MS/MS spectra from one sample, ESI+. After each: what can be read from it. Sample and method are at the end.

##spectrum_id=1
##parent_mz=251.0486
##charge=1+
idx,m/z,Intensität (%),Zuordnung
1,86.0966,2,
2,86.9890,2,
3,88.0385,32,C3H6NO2+
4,89.0447,2,
5,105.0001,2,
6,119.0557,2,
7,120.0440,25,C7H6NO+
8,120.0841,2,
9,130.0314,3,C5H8NOS+
10,132.0444,4,C8H6NO+
11,144.0381,2,
12,145.0547,2,
13,146.0485,1,
14,147.0544,64,C8H7N2O+
15,148.0547,4,
16,164.0168,14,
17,166.0117,2,
18,167.0278,2,
19,171.0561,2,
20,177.0504,2,
21,178.0311,10,C9H8NOS+
22,179.0350,2,
23,189.0450,2,
24,205.0432,12,
25,206.0487,3,
26,214.1428,1,
27,217.0588,4,
28,228.1008,1,
29,233.0385,4,
30,251.0475,100,C11H11N2O3S+ precursor
$$$$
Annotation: Ion C11H11N2O3S+, likely [M+H]+ of C11H10N2O3S; structure open. Confidence 0.95. Retention 94 s.
Possible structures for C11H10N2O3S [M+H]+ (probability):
- O=C(O)C1CSC2(N1)C(=O)Nc1ccccc12 (0.26)
- O=C(O)C1CSC2Nc3ccccc3C(=O)N21 (in silico) (0.09)
- none of these (0.65)

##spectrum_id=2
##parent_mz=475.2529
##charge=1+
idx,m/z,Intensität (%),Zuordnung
1,86.0960,5,C5H12N+
2,112.0846,4,
3,136.0723,5,C6H11NNaO+
4,143.0857,4,
5,144.0854,4,
6,152.0717,4,
7,205.0525,4,
8,211.1487,6,
9,227.1381,14,C11H19N2O3+
10,244.1154,4,
11,245.1910,7,
12,246.1181,4,
13,249.1219,100,C13H17N2O3+
14,250.1232,7,
15,251.0842,45,C20H11+
16,253.0723,4,
17,258.0774,4,
18,263.0885,4,
19,267.0547,5,
20,267.1300,50,C11H20N2NaO4+
21,268.1362,9,
22,319.1261,5,C14H20N2NaO5+
23,321.8770,4,
24,342.6508,4,
25,360.6839,5,
26,361.1498,4,
27,363.7183,4,
28,365.6630,14,
29,366.1635,5,
30,366.1916,6,
31,367.1480,4,
32,368.1842,10,
33,368.6900,7,
34,368.9519,6,
35,377.1674,5,C17H26N2NaO6+
36,463.2650,5,
$$$$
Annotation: Ion formula C22H36N4NaO6+; adduct and structure open. Confidence 0.95. Retention 111 s.

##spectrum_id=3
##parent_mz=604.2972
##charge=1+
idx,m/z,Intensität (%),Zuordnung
1,84.0818,19,
2,86.0592,21,C4H8NO+
3,86.0958,26,C5H12N+
4,110.0703,26,C5H8N3+
5,116.0703,15,C5H10NO2+
6,120.0789,25,
7,127.0866,18,C6H11N2O+
8,129.1012,32,C6H13N2O+
9,136.0744,44,C8H10NO+
10,137.0749,10,
11,143.0813,13,C6H11N2O2+
12,155.0802,14,C7H11N2O2+
13,159.0760,13,C6H11N2O3+
14,169.1331,24,C9H17N2O+
15,171.0762,21,C7H11N2O3+
16,173.0918,11,C7H13N2O3+
17,187.0660,11,
18,190.0967,13,C10H12N3O+
19,197.1017,14,
20,197.1275,18,C10H17N2O2+
21,203.1027,30,C8H15N2O4+
22,211.1462,10,
23,227.1014,11,C10H15N2O4+
24,233.1258,19,
25,247.1147,11,
26,269.1210,12,
27,270.1402,11,C7H20N5O6+
28,360.1884,19,C16H28N2O7+•
29,373.1729,51,
30,441.2335,19,C20H33N4O7+
31,461.2281,12,C24H33N2O7+
32,489.2305,43,C24H33N4O7+
33,490.2360,15,
34,518.2881,12,
35,602.3139,13,
36,604.2965,100,C29H42N5O9+ precursor
$$$$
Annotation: Ion C29H42N5O9+, likely [M+H]+ of C29H41N5O9; structure open. Class: Polypeptides. Confidence 0.94. Retention 144 s.
Possible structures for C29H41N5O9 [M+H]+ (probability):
- beta-casochemotide-1, CC(C)C(NC(=O)C1CCCN1C(=O)C(N)Cc1ccc(O)cc1)C(=O)NC(CCC(=O)O)C(=O)N1CCCC1C(=O)O (0.53)
- none of these (0.47)

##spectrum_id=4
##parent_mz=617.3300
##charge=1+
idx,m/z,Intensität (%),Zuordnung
1,86.0957,13,C5H12N+
2,110.0710,7,C5H8N3+
3,120.0797,23,C8H10N+
4,127.0859,41,C6H11N2O+
5,147.0743,4,
6,152.0817,4,C7H10N3O+
7,155.0809,35,C7H11N2O2+
8,183.1494,38,C10H19N2O+
9,184.1519,6,
10,211.1450,24,
11,217.1325,7,C13H17N2O+
12,219.1314,6,
13,230.1138,5,
14,235.1162,3,
15,244.1283,10,C10H18N3O4+
16,245.1347,5,C8H17N6O3+
17,256.1455,4,
18,266.1268,5,
19,284.1422,7,C21H18N+
20,302.1498,6,
21,316.1864,100,C14H26N3O5+
22,317.1882,15,
23,341.1826,17,
24,363.1772,5,C16H23N6O4+
25,399.2006,10,
26,400.2098,3,
27,463.2569,9,C28H35N2O4+
28,464.2622,3,
29,475.1997,3,
30,484.2869,8,
31,485.3008,3,
32,512.2850,18,C27H38N5O5+
33,513.2869,5,
34,607.8301,3,
35,615.3364,4,
36,617.3293,77,C30H45N6O8+ precursor
$$$$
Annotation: Ion C30H45N6O8+, likely [M+H]+ of C30H44N6O8; structure open. Class: Polypeptides. Confidence 0.95. Retention 155 s.
Possible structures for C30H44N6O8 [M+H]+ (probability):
- CC(C)CC(NC(=O)C1CCCN1C(=O)C(Cc1ccccc1)NC(=O)C1CCCN1C(=O)CN)C(=O)NC(CO)C(=O)O (in silico) (0.08)
- CCC(C)C(NC(=O)C1CCCN1C(=O)C(Cc1ccccc1)NC(=O)C1CCCN1C(=O)CN)C(=O)NC(CO)C(=O)O (in silico) (0.08)
- none of these (0.84)

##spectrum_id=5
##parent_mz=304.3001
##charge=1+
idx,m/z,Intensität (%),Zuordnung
1,91.0536,20,C7H7+
2,92.0579,2,
3,212.2372,12,C14H30N+
4,213.2393,1,
5,304.3002,100,C21H38N+ precursor
$$$$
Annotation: [M]+ of C21H38N: Benzododecinium, CCCCCCCCCCCC[N+](C)(C)Cc1ccccc1, or an isomer much like it. Class: Benzene and substituted derivatives. Confidence 0.96. Retention 254 s.
Possible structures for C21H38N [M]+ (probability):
- Benzododecinium, CCCCCCCCCCCC[N+](C)(C)Cc1ccccc1 (0.48)
- none of these (0.52)

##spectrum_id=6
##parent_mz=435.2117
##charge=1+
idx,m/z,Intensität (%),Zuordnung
1,115.0739,13,C6H11O2+
2,221.0525,3,
3,321.1440,100,C14H26O6P+
4,322.1504,12,
5,435.2127,23,C18H37NaO8P+ precursor
$$$$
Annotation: Ion C18H37NaO8P+, likely [M+Na]+ of C18H37O8P; structure open. Class: Organic phosphoric acids and derivatives. Confidence 0.96. Retention 273 s.
Possible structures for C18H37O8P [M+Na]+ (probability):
- bis(2-butoxyethyl) 2-(4-oxobutoxy)ethyl phosphate, CCCCOCCOP(=O)(OCCOCCCC)OCCOCCCC=O (0.11)
- CCCCOCCOP(=O)(OCCOCCCC)OCCOC(=O)CCC (in silico) (0.08)
- CCCCOCCOP(=O)(OCCOCCCC)OCCOC(=O)C(C)C (in silico) (0.03)
- none of these (0.78)

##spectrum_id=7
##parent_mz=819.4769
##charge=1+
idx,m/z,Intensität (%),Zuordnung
1,146.9817,5,
2,221.0545,5,C6H15NaO5P+
3,321.1455,16,
4,322.1466,2,
5,421.2329,100,
6,422.2372,19,
7,423.2386,3,
$$$$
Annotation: Ion formula C36H78NaO14P2+; adduct and structure open. Class: Organic phosphoric acids and derivatives. Confidence 0.99. Retention 295 s.

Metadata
Organism listed for the study: Homo sapiens
Instrument: maXis
Study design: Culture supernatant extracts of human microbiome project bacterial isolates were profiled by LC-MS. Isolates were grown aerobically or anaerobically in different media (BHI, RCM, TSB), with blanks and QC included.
Extract: SPE, 100% methanol elution
Strain: Clostridium orbiscindens 1 3 50AFAA
Medium: reinforced clostridial medium
Method: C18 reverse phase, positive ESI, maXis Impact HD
Material: culture supernatant
Setting: anaerobic
Data set: HMP cultures full set
